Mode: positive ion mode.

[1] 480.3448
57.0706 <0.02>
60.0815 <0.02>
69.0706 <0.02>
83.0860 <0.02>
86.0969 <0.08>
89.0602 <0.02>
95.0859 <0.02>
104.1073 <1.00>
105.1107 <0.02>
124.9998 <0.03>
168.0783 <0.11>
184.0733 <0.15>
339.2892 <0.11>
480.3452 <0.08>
Likely formula C24H50NO6P ([M+H]+, ion C24H51NO6P+). Likely class: Glycerophospholipids. tR 25.3 min.
Peak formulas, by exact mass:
- 86.0969: C5H12N+
- 104.1073: C5H14NO+
- 168.0783: C5H15NO3P+
- 184.0733: C5H15NO4P+
- 339.2892: C21H39O3+
- 480.3452: precursor

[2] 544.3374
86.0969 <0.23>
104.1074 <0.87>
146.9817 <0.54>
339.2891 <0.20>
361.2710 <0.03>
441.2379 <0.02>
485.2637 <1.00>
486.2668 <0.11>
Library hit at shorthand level: LPC 18:1 | C26H52NO7P | [M+Na]+. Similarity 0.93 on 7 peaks. tR 25.4 min.
Peak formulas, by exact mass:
- 86.0969: C5H12N+
- 104.1074: C5H14NO+
- 146.9817: C2H5NaO4P+
- 441.2379: C21H39NaO6P+
- 485.2637: C23H43NaO7P+ loss of C3H9N

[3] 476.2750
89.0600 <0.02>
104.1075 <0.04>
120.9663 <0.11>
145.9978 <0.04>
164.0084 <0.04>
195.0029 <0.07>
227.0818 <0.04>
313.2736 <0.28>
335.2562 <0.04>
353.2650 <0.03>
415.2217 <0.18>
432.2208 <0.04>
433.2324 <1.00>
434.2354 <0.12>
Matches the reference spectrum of LPE 16:0: C21H44NO7P, ion [M+Na]+. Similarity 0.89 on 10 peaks. tR 25.5 min.
Peak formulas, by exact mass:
- 145.9978: C2H6NNaO3P+
- 164.0084: C2H8NNaO4P+
- 195.0029: C3H9NaO6P+
- 313.2736: C19H37O3+
- 335.2562: C19H36NaO3+
- 415.2217: C19H37NaO6P+ loss of C2H7NO
- 433.2324: C19H39NaO7P+ loss of C2H5N

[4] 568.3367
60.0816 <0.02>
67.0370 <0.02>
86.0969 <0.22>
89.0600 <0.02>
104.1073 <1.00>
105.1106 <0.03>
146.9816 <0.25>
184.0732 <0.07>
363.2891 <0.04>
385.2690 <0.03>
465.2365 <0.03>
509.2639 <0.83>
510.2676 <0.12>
Likely formula C28H52NO7P ([M+Na]+, ion C28H52NNaO7P+). tR 25.5 min.
Peak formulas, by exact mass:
- 86.0969: C5H12N+
- 104.1073: C5H14NO+
- 146.9816: C2H5NaO4P+
- 509.2639: C25H43NaO7P+ loss of C3H9N

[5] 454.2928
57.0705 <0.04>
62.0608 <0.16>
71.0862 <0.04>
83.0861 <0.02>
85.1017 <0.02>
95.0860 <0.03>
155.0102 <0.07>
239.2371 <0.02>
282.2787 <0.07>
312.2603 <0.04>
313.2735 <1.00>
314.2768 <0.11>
Lipid: LPE 16:0 (C21H44NO7P, [M+H]+). The spectrum gives chain length, not branching or attachment site. tR 25.6 min.
Peak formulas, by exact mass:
- 62.0608: C2H8NO+
- 155.0102: C3H8O5P+
- 282.2787: C18H36NO+
- 313.2735: C19H37O3+

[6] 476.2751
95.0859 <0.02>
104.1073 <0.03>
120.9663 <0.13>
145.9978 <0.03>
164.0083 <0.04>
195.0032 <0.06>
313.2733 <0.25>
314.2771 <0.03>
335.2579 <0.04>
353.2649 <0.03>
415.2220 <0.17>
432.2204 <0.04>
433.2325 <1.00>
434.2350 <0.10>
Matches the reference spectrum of LPE 16:0: C21H44NO7P, ion [M+Na]+. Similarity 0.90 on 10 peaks. tR 25.8 min.
Peak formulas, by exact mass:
- 145.9978: C2H6NNaO3P+
- 164.0083: C2H8NNaO4P+
- 195.0032: C3H9NaO6P+
- 313.2733: C19H37O3+
- 335.2579: C19H36NaO3+
- 415.2220: C19H37NaO6P+ loss of C2H7NO
- 433.2325: C19H39NaO7P+ loss of C2H5N

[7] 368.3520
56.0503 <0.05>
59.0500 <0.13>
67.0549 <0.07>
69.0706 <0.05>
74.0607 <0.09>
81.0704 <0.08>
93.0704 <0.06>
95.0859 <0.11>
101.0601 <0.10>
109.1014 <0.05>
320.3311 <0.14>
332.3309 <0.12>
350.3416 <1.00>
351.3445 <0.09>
Likely formula C23H45NO2 ([M+H]+, ion C23H46NO2+). tR 25.9 min.
Peak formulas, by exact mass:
- 56.0503: C3H6N+
- 59.0500: C3H7O+
- 67.0549: C5H7+
- 69.0706: C5H9+
- 74.0607: C3H8NO+
- 81.0704: C6H9+
- 93.0704: C7H9+
- 95.0859: C7H11+
- 101.0601: C5H9O2+
- 109.1014: C8H13+
- 320.3311: C22H42N+ loss of CH4O2
- 332.3309: C23H42N+ loss of 2 H2O
- 350.3416: C23H44NO+ loss of H2O

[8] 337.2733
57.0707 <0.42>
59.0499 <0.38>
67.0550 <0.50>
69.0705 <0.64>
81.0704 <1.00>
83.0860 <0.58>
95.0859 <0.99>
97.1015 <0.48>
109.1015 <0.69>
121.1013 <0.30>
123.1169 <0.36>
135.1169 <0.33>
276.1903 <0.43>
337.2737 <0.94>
The ion is C21H37O3+. tR 25.9 min.
Peak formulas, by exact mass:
- 57.0707: C4H9+
- 59.0499: C3H7O+
- 67.0550: C5H7+
- 69.0705: C5H9+
- 81.0704: C6H9+
- 83.0860: C6H11+
- 95.0859: C7H11+
- 97.1015: C7H13+
- 109.1015: C8H13+
- 121.1013: C9H13+
- 123.1169: C9H15+
- 135.1169: C10H15+
- 337.2737: precursor

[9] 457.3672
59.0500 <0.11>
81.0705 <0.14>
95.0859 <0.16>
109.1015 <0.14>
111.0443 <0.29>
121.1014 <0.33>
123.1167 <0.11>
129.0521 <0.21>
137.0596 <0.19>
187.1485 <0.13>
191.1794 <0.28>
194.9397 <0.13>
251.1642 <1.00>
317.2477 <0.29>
The ion is C30H49O3+. tR 25.9 min.
Peak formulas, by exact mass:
- 59.0500: C3H7O+
- 81.0705: C6H9+
- 95.0859: C7H11+
- 109.1015: C8H13+
- 111.0443: C6H7O2+
- 121.1014: C9H13+
- 123.1167: C9H15+
- 137.0596: C8H9O2+
- 187.1485: C14H19+
- 191.1794: C14H23+
- 251.1642: C15H23O3+
- 317.2477: C21H33O2+

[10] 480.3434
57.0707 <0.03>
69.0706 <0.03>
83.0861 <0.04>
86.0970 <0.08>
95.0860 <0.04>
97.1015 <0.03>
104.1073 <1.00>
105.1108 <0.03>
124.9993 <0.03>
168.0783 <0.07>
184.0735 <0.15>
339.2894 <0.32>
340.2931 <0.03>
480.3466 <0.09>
Likely formula C24H50NO6P ([M+H]+, ion C24H51NO6P+). tR 26.0 min.
Peak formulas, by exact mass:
- 83.0861: C6H11+
- 86.0970: C5H12N+
- 104.1073: C5H14NO+
- 168.0783: C5H15NO3P+
- 184.0735: C5H15NO4P+
- 339.2894: C21H39O3+
- 480.3466: precursor

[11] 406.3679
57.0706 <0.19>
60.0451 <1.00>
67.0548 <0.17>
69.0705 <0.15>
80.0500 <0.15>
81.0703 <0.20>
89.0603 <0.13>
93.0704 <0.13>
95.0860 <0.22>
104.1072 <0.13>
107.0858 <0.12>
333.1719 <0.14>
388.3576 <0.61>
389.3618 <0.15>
Tentative composition C26H48NO2+. tR 26.0 min.
Peak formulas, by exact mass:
- 57.0706: C4H9+
- 60.0451: C2H6NO+
- 67.0548: C5H7+
- 69.0705: C5H9+
- 80.0500: C5H6N+
- 81.0703: C6H9+
- 93.0704: C7H9+
- 95.0860: C7H11+
- 104.1072: C5H14NO+
- 107.0858: C8H11+
- 388.3576: C26H46NO+ loss of H2O

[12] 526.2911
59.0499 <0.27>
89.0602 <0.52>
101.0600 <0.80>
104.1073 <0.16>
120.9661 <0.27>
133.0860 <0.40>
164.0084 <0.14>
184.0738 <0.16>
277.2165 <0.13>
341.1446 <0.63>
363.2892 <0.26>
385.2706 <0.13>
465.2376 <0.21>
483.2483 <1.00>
The ion is C25H46NNaO7P+. Likely class: Glycerophospholipids. tR 26.4 min.
Peak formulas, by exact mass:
- 59.0499: C3H7O+
- 101.0600: C5H9O2+
- 104.1073: C5H14NO+
- 164.0084: C2H8NNaO4P+
- 277.2165: C18H29O2+
- 465.2376: C23H39NaO6P+ loss of C2H7NO
- 483.2483: C23H41NaO7P+ loss of C2H5N

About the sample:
Source: Bathymodiolus azoricus
Instrument: Q Exactive
Preparation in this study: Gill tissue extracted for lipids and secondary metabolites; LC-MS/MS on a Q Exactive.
Sample: material: gill tissue
Title: Bathymodiolus comp
